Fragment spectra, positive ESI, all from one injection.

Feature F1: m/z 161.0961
161.0960 100 precursor
159.0697 1
148.1904 2
146.0723 5 C10H10O+•
143.0856 5 C11H11+ (H2O lost)
133.1011 16 C10H13+ (CO lost)
133.0649 9 C9H9O+ (C2H4 lost)
131.0849 2 C10H11+ (CH2O lost)
131.0367 1
120.0551 4
119.0853 4 C9H11+ (C2H2O lost)
105.0696 12 C8H9+ (C3H4O lost)
95.0602 1
91.0537 2 C7H7+ (C4H6O lost)
74.9048 1
66.0034 1
60.0573 1
Interpretation: Ion formula C11H13O+; adduct and structure open. It comes off at 7 s.

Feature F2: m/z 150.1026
150.1025 100 precursor
122.0605 1
122.0315 5
121.0291 1
109.0758 28 C6H9N2+ (C2H3N lost)
78.0016 1
71.9480 1
68.0495 2 C4H6N+ (C4H6N2 lost)
Interpretation: Ion formula C8H12N3+; adduct and structure open. It comes off at 14 s.

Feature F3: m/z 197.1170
197.1175 75 precursor
185.0382 6
179.1064 100 C11H15O2+ (H2O lost)
169.1014 11
161.0960 27 C11H13O+ (2 H2O lost)
155.0947 12
155.0845 6
151.1122 10 C10H15O+ (CH2O2 lost)
151.0754 5 C9H11O2+ (C2H6O lost)
137.0963 9 C9H13O+ (C2H4O2 lost)
137.0600 9 C8H9O2+ (C3H8O lost)
135.1167 47 C10H15+ (CH2O3 lost)
133.1014 25 C10H13+ (CH2O2 + H2O lost)
113.0820 12
109.1012 6 C8H13+ (C3H4O3 lost)
107.0853 14 C8H11+ (C3H6O3 lost)
105.0701 6 C8H9+ (C3H8O3 lost)
93.0698 8 C7H9+ (C4H8O3 lost)
Interpretation: Tentative: Loliolide (C11H16O3, [M+H]+), CC1(C)CC(O)CC2(C)OC(=O)C=C12, or a close isomer. Compound class: Organoheterocyclic compounds > Benzofurans. It comes off at 21 s.

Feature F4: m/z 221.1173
221.1175 100 precursor
203.1066 20 C13H15O2+ (H2O lost)
203.0699 15
193.1233 12
193.0861 13 C11H13O3+ (C2H4 lost)
179.1072 18 C11H15O2+ (C2H2O lost)
175.1116 34 C12H15O+ (CH2O2 lost)
175.0755 16 C11H11O2+ (C2H6O lost)
161.1320 15
161.0960 39 C11H13O+ (C2H4O2 lost)
161.0822 14
161.0596 14 C10H9O2+ (C3H8O lost)
149.0239 25 C8H5O3+ (C5H12 lost)
147.1167 15 C11H15+ (C2H2O3 lost)
147.0811 13 C10H11O+ (C3H6O2 lost)
137.0822 23
137.0598 19 C8H9O2+ (C5H8O lost)
133.1013 18 C10H13+ (C3H4O3 lost)
Interpretation: Ion formula C13H17O3+; adduct and structure open. It comes off at 27 s.

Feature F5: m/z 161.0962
161.0960 100 precursor
146.0733 4 C10H10O+•
143.0854 4 C11H11+ (H2O lost)
135.8821 1
133.1012 17 C10H13+ (CO lost)
133.0649 10 C9H9O+ (C2H4 lost)
121.0647 1 C8H9O+ (C3H4 lost)
120.1367 1
120.0562 4 C8H8O+•
119.0850 5 C9H11+ (C2H2O lost)
117.0707 3 C9H9+ (C2H4O lost)
105.0697 10 C8H9+ (C3H4O lost)
104.8797 1
93.0456 1
91.0548 2 C7H7+ (C4H6O lost)
79.0545 2 C6H7+ (C5H6O lost)
65.0107 1
Interpretation: Ion formula C11H13O+; adduct and structure open. It comes off at 29 s.

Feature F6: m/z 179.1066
179.1063 100 precursor
161.0963 23 C11H13O+ (H2O lost)
161.0603 9
155.9749 5
151.1115 10 C10H15O+ (CO lost)
151.0757 9 C9H11O2+ (C2H4 lost)
137.0962 8 C9H13O+ (C2H2O lost)
137.0601 6 C8H9O2+ (C3H6 lost)
135.0807 5 C9H11O+ (C2H4O lost)
133.1011 28 C10H13+ (CH2O2 lost)
133.0645 9 C9H9O+ (C2H6O lost)
123.0805 5 C8H11O+ (C3H4O lost)
123.0441 4 C7H7O2+ (C4H8 lost)
121.0649 5 C8H9O+ (C3H6O lost)
119.0855 13 C9H11+ (C2H4O2 lost)
109.1013 6 C8H13+ (C3H2O2 lost)
105.0694 9 C8H9+ (C3H6O2 lost)
93.0700 5 C7H9+ (C4H6O2 lost)
Interpretation: Ion C11H15O2+, likely [M+H]+ of C11H14O2; structure open. It comes off at 37 s.
Candidates, with the chance of each: 19% Loliolide, CC1(C)CC(O)CC2(C)OC(=O)C=C12 as [M+H-H2O]+; 4% 4a,7-dimethyl-6,8a-dihydro-5H-chromen-2-one, CC1=CC2OC(=O)C=CC2(C)CC1 as [M+H]+; 77% other

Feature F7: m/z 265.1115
265.1119 100 precursor
238.1201 4
237.1170 35 C11H17N4S+ (CO lost)
221.0936 3
220.0904 34 C11H14N3S+ (CH3NO lost)
203.1294 2
191.1292 7 C10H15N4+ (C2H2OS lost)
179.0638 6 C9H11N2S+ (C3H6N2O lost)
174.1026 5 C10H12N3+ (C2H5NOS lost)
167.0928 5 C7H11N4O+ (C5H6S lost)
137.0822 3 C6H9N4+ (C6H8OS lost)
126.0371 3 C6H8NS+ (C6H9N3O lost)
124.0816 3
123.0791 62 C6H9N3+•
122.0713 61 C6H8N3+ (C6H9NOS lost)
116.0529 4 C5H10NS+ (C7H7N3O lost)
115.0449 5
81.0446 4 C4H5N2+ (C8H12N2OS lost)
Interpretation: Ion formula C12H17N4OS+; adduct and structure open. It comes off at 47 s.

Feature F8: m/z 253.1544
253.1546 4 precursor
208.0968 100 C11H14NO3+ (C2H7N lost)
193.1087 3
180.1020 13 C10H14NO2+ (C3H7NO lost)
154.0863 22 C8H12NO2+ (C5H9NO lost)
72.0442 16 C3H6NO+ (C10H15NO2 lost)
Interpretation: Ion C13H21N2O3+, likely [M+H]+ of C13H20N2O3; structure open. It comes off at 55 s.
Candidates for C13H20N2O3 [M+H]+, with the chance of each: 6% COc1ccc(OC(=O)N(C)C)c(CN(C)C)c1; 4% COc1ccc(CN(C)C)c(OC(=O)N(C)C)c1; 90% other

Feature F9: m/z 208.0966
208.0970 72 precursor
190.0685 2
190.0324 5
180.1019 20 C10H14NO2+ (CO lost)
163.0390 3
154.0862 40 C8H12NO2+ (C3H2O lost)
135.0440 4
90.0546 2
72.0442 100 C3H6NO+ (C8H8O2 lost)
Interpretation: Ion formula C11H14NO3+; adduct and structure open. It comes off at 57 s.

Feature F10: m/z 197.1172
197.1164 84 precursor
179.1066 100 C11H15O2+ (H2O lost)
169.1002 9
161.0961 35 C11H13O+ (2 H2O lost)
155.0841 6
151.1121 11 C10H15O+ (CH2O2 lost)
151.0749 14 C9H11O2+ (C2H6O lost)
141.0693 5
137.0960 16 C9H13O+ (C2H4O2 lost)
137.0602 11 C8H9O2+ (C3H8O lost)
135.1168 50 C10H15+ (CH2O3 lost)
133.1012 34 C10H13+ (CH2O2 + H2O lost)
123.0799 7 C8H11O+ (C3H6O2 lost)
119.0851 5 C9H11+ (C2H6O3 lost)
109.1007 6 C8H13+ (C3H4O3 lost)
109.0642 6 C7H9O+ (C4H8O2 lost)
107.0854 24 C8H11+ (C3H6O3 lost)
95.0851 5 C7H11+ (C4H6O3 lost)
Interpretation: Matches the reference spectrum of Loliolide. Formula C11H16O3, ion [M+H]+, structure CC1(C)CC(O)CC2(C)OC(=O)C=C12. (Organoheterocyclic compounds / Benzofurans). It comes off at 60 s.

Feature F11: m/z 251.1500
251.1506 100 precursor
223.1555 83 C11H19N4O+ (CO lost)
206.1289 4 C11H16N3O+ (CH3NO lost)
206.1011 6
205.0973 13 C11H13N2O2+ (CH6N2 lost)
178.1339 2
160.0395 2
140.0818 2
124.0869 16 C6H10N3+ (C6H9NO2 lost)
123.0791 11 C6H9N3+•
122.0713 28 C6H8N3+ (C6H11NO2 lost)
102.0912 4 C5H12NO+ (C7H7N3O lost)
81.0446 6 C4H5N2+ (C8H14N2O2 lost)
Interpretation: Ion C12H19N4O2+, likely [M+H]+ of C12H18N4O2; structure open. Class: Diazines. It comes off at 68 s.
Candidates for C12H18N4O2 [M+H]+, with the chance of each: 30% CC(=CCCO)N(C=O)Cc1cnc(C)nc1N; 6% CCC(=O)C(C)N(C=O)Cc1cnc(C)nc1N (in silico); 64% other

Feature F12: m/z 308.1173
308.1177 100 precursor
280.1214 2
263.0963 7 C12H15N4OS+ (CH3NO lost)
204.1138 2
187.0537 4 C7H11N2O2S+ (C6H7N3 lost)
167.0929 4 C7H11N4O+ (C6H7NOS lost)
163.0972 2
162.1025 4 C9H12N3+ (C4H6N2O2S lost)
159.0587 31 C6H11N2OS+ (C7H7N3O lost)
150.0661 3
141.0479 2
140.0818 2
139.0978 8 C6H11N4+ (C7H7NO2S lost)
137.0821 2
123.0790 22 C6H9N3+•
122.0712 90 C6H8N3+ (C7H10N2O2S lost)
115.0211 2
81.0446 6 C4H5N2+
Interpretation: Ion formula C13H18N5O2S+; adduct and structure open. It comes off at 69 s.

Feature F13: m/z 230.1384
230.1378 100 precursor
212.1637 2
212.0903 2
202.1225 2
202.0857 3
184.1327 8 C10H18NO2+ (CH2O2 lost)
174.0909 2
170.1167 4
160.0749 2
152.1071 5
148.0603 75 C5H10NO4+ (piece *NC(CCC(=O)O)C(=O)O)
130.0497 88 C5H8NO3+ (C6H12O lost)
102.0547 30 C4H8NO2+ (C7H12O2 lost)
84.0441 29 C4H6NO+ (C7H14O3 lost)
83.0853 21 C6H11+ (piece *C1CCCCC1)
72.0440 2
Interpretation: C11H19NO4, [M+H]+, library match (level 2). SMILES O=C(O)CCC(NC1CCCCC1)C(=O)O. It comes off at 83 s.

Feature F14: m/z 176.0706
176.0717 100 precursor
148.0750 2
148.0395 56 C8H6NO2+ (C2H4 lost)
133.0650 1
133.0285 5 C8H5O2+ (C2H5N lost)
130.0652 1
130.0289 24
Interpretation: Ion formula C10H10NO2+; adduct and structure open. It comes off at 120 s.

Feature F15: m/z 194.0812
194.0807 100 precursor
181.0723 20 C9H11NO3+•
179.0814 11
176.1063 28
176.0704 96 C10H10NO2+ (H2O lost)
167.0565 29
166.1225 12
166.0859 22 C9H12NO2+ (CO lost)
166.0496 8 C8H8NO3+ (C2H4 lost)
162.0912 11
152.0702 10 C8H10NO2+ (C2H2O lost)
149.0232 68 C8H5O3+ (C2H7N lost)
148.1115 14
148.0753 18 C9H10NO+ (CH2O2 lost)
148.0391 32 C8H6NO2+ (C2H6O lost)
138.0910 8 C8H12NO+ (C2O2 lost)
135.0441 21 C8H7O2+ (C2H5NO lost)
121.0280 12 C7H5O2+ (C3H7NO lost)
Interpretation: Ion C10H12NO3+, likely [M+H]+ of C10H11NO3; structure open. It comes off at 122 s.

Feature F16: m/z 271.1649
253.1547 5 C13H21N2O3+ (H2O lost)
243.1140 3
226.1074 68 C11H16NO4+ (C2H7N lost)
225.1266 2
211.1471 2
208.0968 100 C11H14NO3+ (C2H9NO lost)
184.0967 12 C9H14NO3+ (C4H9NO lost)
183.1181 2
182.1177 9 C10H16NO2+ (C3H7NO2 lost)
181.0497 6
180.1017 5 C10H14NO2+ (C3H9NO2 lost)
156.0115 13
154.0864 15 C8H12NO2+ (C5H11NO2 lost)
142.0864 6 C7H12NO2+ (C6H11NO2 lost)
139.0395 3
130.0865 4 C6H12NO2+ (C7H11NO2 lost)
108.0445 5 C6H6NO+ (C7H17NO3 lost)
72.0443 8 C3H6NO+ (C10H17NO3 lost)
Interpretation: Ion C13H23N2O4+, likely [M+H]+ of C13H22N2O4; structure open. It comes off at 128 s.

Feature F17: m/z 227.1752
227.1752 100 precursor
209.1647 28 C12H21N2O+ (H2O lost)
115.0751 1
114.0912 8 C6H12NO+ (C6H11NO lost)
113.1070 2 C6H13N2+ (C6H10O2 lost)
100.1118 42 C6H14N+ (C6H9NO2 lost)
96.0806 6 C6H10N+ (C6H13NO2 lost)
83.0852 1
Interpretation: Ion formula C12H23N2O2+; adduct and structure open. It comes off at 151 s.

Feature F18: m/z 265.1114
265.1118 100 precursor
247.1445 5
247.1066 6
237.1168 33 C11H17N4S+ (CO lost)
229.0981 2
220.0903 33 C11H14N3S+ (CH3NO lost)
203.1311 2
191.1292 7 C10H15N4+ (C2H2OS lost)
179.0636 5 C9H11N2S+ (C3H6N2O lost)
174.1028 4 C10H12N3+ (C2H5NOS lost)
154.0435 2
137.0821 3 C6H9N4+ (C6H8OS lost)
126.0370 3 C6H8NS+ (C6H9N3O lost)
123.0790 57 C6H9N3+•
122.0712 51 C6H8N3+ (C6H9NOS lost)
116.0527 3 C5H10NS+ (C7H7N3O lost)
115.0449 4
81.0445 3 C4H5N2+ (C8H12N2OS lost)
Interpretation: Ion formula C12H17N4OS+; adduct and structure open. It comes off at 189 s.

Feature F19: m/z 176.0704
176.0715 100 precursor
148.0749 2
148.0392 58 C8H6NO2+ (C2H4 lost)
133.0645 1
133.0283 6 C8H5O2+ (C2H5N lost)
130.0286 26
Interpretation: Ion formula C10H10NO2+; adduct and structure open. It comes off at 190 s.

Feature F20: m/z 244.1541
244.1533 100 precursor
233.9398 4
226.0858 3
216.1011 3
216.0641 2
215.9289 8
198.1487 23 C11H20NO2+ (CH2O2 lost)
184.1332 2
172.0854 3
162.0760 91 C6H12NO4+ (C6H10 lost)
145.0494 30 C6H9O4+ (C6H13N lost)
144.0648 3
130.0497 100 C5H8NO3+ (C7H14O lost)
116.0704 95 C5H10NO2+ (C7H12O2 lost)
84.0441 27 C4H6NO+ (C8H16O3 lost)
83.0853 19 C6H11+ (C6H11NO4 lost)
74.0713 4
Interpretation: Ion formula C12H22NO4+; adduct and structure open. Class: Carboxylic acids and derivatives. It comes off at 192 s.

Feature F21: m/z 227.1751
227.1748 39 precursor
209.1648 33 C12H21N2O+ (H2O lost)
100.1118 100 C6H14N+ (C6H9NO2 lost)
83.0853 3
Interpretation: Ion formula C12H23N2O2+; adduct and structure open. It comes off at 194 s.

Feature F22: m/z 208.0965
208.0969 75 precursor
190.1221 2
190.0863 2
190.0687 3
190.0322 5
180.1017 18 C10H14NO2+ (CO lost)
180.0652 2
163.0387 4
154.0861 40 C8H12NO2+ (C3H2O lost)
135.0439 4
72.0441 100 C3H6NO+ (C8H8O2 lost)
Interpretation: Ion formula C11H14NO3+; adduct and structure open. It comes off at 203 s.

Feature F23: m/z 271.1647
271.1632 3 precursor
253.1545 4 C13H21N2O3+ (H2O lost)
226.1071 5 C11H16NO4+ (C2H7N lost)
208.0965 100 C11H14NO3+ (C2H9NO lost)
182.1174 11 C10H16NO2+ (C3H7NO2 lost)
180.1017 5 C10H14NO2+ (C3H9NO2 lost)
154.0861 8 C8H12NO2+ (C5H11NO2 lost)
72.0441 7 C3H6NO+ (C10H17NO3 lost)
Interpretation: Ion C13H23N2O4+, likely [M+H]+ of C13H22N2O4; structure open. It comes off at 204 s.

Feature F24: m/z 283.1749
283.1710 13
265.1194 4
255.1122 3
240.9794 5
237.9874 3
237.1268 2
209.0385 3
177.1123 4 C8H17O4+ (C4H10O3 lost)
133.0858 39 C6H13O3+ (C6H14O4 lost)
131.1182 3
130.0866 3
114.0914 4
107.0700 8
89.0594 100 C4H9O2+ (C8H18O5 lost)
Interpretation: Level 3: C12H26O7 | [M+H]+ | Hexaethylene glycol or isomer | OCCOCCOCCOCCOCCOCCO. (Organooxygen compounds). It comes off at 223 s.

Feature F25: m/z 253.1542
253.1557 3 precursor
225.1025 2
210.0786 3
208.0967 100 C11H14NO3+ (C2H7N lost)
180.1018 11 C10H14NO2+ (C3H7NO lost)
154.0862 18 C8H12NO2+ (C5H9NO lost)
72.0442 13 C3H6NO+ (C10H15NO2 lost)
Interpretation: Ion C13H21N2O3+, likely [M+H]+ of C13H20N2O3; structure open. It comes off at 227 s.
Candidates for C13H20N2O3 [M+H]+, with the chance of each: 6% COc1ccc(OC(=O)N(C)C)c(CN(C)C)c1; 4% COc1ccc(CN(C)C)c(OC(=O)N(C)C)c1; 90% other

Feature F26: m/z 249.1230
249.1236 100 precursor
231.1487 3
231.1130 29 C13H15N2O2+ (H2O lost)
221.0922 4 C11H13N2O3+ (C2H4 lost)
220.0844 3
217.1335 7
214.0860 6 C13H12NO2+ (H2O + NH3 lost)
205.1335 13 C12H17N2O+ (CO2 lost)
204.1012 6 C12H14NO2+ (CH3NO lost)
203.1178 90 C12H15N2O+ (CH2O2 lost)
203.0836 3
190.1098 25 C11H14N2O+•
190.0867 4 C11H12NO2+ (C2H5NO lost)
189.1024 24 C11H13N2O+ (C2H4O2 lost)
188.1069 21 C12H14NO+ (CH3NO2 lost)
175.0866 3
Interpretation: Ion C13H17N2O3+, likely [M+H]+ of C13H16N2O3; structure open. It comes off at 230 s.

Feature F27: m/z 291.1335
291.1349 100 precursor
274.1065 15 C15H16NO4+ (NH3 lost)
273.1237 42 C15H17N2O3+ (H2O lost)
273.0880 11
263.1407 5
259.1452 6
259.1073 7 C14H15N2O3+ (CH4O lost)
255.1137 8
246.1124 20 C14H16NO3+ (CH3NO lost)
245.1291 30 C14H17N2O2+ (CH2O2 lost)
243.1127 9 C14H15N2O2+ (CH4O2 lost)
242.1045 12 C14H14N2O2+•
231.1136 8 C13H15N2O2+ (C2H4O2 lost)
228.1019 21 C14H14NO2+ (CH5NO2 lost)
154.0497 12 C7H8NO3+ (C8H11NO lost)
144.0807 17 C10H10N+ (C5H9NO4 lost)
138.0914 9 C8H12NO+ (C7H7NO3 lost)
124.0755 6 C7H10NO+ (C8H9NO3 lost)
Interpretation: Ion C15H19N2O4+, likely [M+H]+ of C15H18N2O4; structure open. It comes off at 254 s.

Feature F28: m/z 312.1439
312.1471 29 precursor
294.2053 9
294.1359 9
266.1385 100 C14H20NO4+ (CH2O2 lost)
248.1279 30 C14H18NO3+ (CH2O2 + H2O lost)
220.1329 26 C13H18NO2+ (C2H4O4 lost)
212.1279 10
203.1064 10 C13H15O2+ (C2H7NO4 lost)
202.1224 13 C13H16NO+ (C2H6O5 lost)
193.1221 25 C12H17O2+ (C3H5NO4 lost)
191.1065 11 C12H15O2+ (C3H7NO4 lost)
175.1115 11 C12H15O+ (C3H7NO5 lost)
161.0960 26 C11H13O+ (C4H9NO5 lost)
152.0705 8 C8H10NO2+ (C7H12O4 lost)
133.1008 8 C10H13+ (C5H9NO6 lost)
126.0547 9 C6H8NO2+ (C9H14O4 lost)
95.0852 13 C7H11+
74.0234 12 C2H4NO2+
Interpretation: C15H21NO6, seen as [M+H]+. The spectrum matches 3-Pyrrolidineacetic acid, 2-carboxy-4-[(1Z,3E,5R)-5-carboxy-1-methyl-1,3-hexadien-1-yl]-, (2S,3S,4S)-, CC(=CC=CC(C)C(=O)O)C1CNC(C(=O)O)C1CC(=O)O (MSI level 2). Isomers are not excluded. Belongs to Organic acids and derivatives > Carboxylic acids and derivatives. It comes off at 260 s.

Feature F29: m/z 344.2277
344.2251 32 precursor
326.1508 3
300.2345 3
298.1472 3
284.1501 9
250.1305 6
177.1120 8 C8H17O4+ (piece *CCOCCOCCOCCO)
148.1120 4
133.0858 71 C6H13O3+ (piece *CCOCCOCCO)
114.0550 3
107.0703 7 C4H11O3+ (piece *OCCOCCO)
89.0595 100 C4H9O2+ (piece *CCOCCO)
87.0440 5 C4H7O2+
86.0963 3
84.0805 2
Interpretation: heptaethylene glycol, OCCOCCOCCOCCOCCOCCOCCO; C14H30O8, [M+NH4]+. No standard was run. Class: Organooxygen compounds. It comes off at 271 s.
Candidates for C14H30O8 [M+NH4]+, with the chance of each: 93% heptaethylene glycol, OCCOCCOCCOCCOCCOCCOCCO; 7% other

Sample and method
Source given for the study: environmental samples
Mass spectrometer: Q Exactive
Preparation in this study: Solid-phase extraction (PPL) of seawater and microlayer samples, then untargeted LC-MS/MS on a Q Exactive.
Study design: Marine mesocosm experiment with a phytoplankton bloom, sampling dissolved organic matter, total organic matter, sea surface microlayer and filters over about six weeks. Runs are dated daily, so the design is a time course across sample types.
Extract: solid-phase extraction (PPL)
Material: total organic matter
Setting: seaspray mesocosm
Data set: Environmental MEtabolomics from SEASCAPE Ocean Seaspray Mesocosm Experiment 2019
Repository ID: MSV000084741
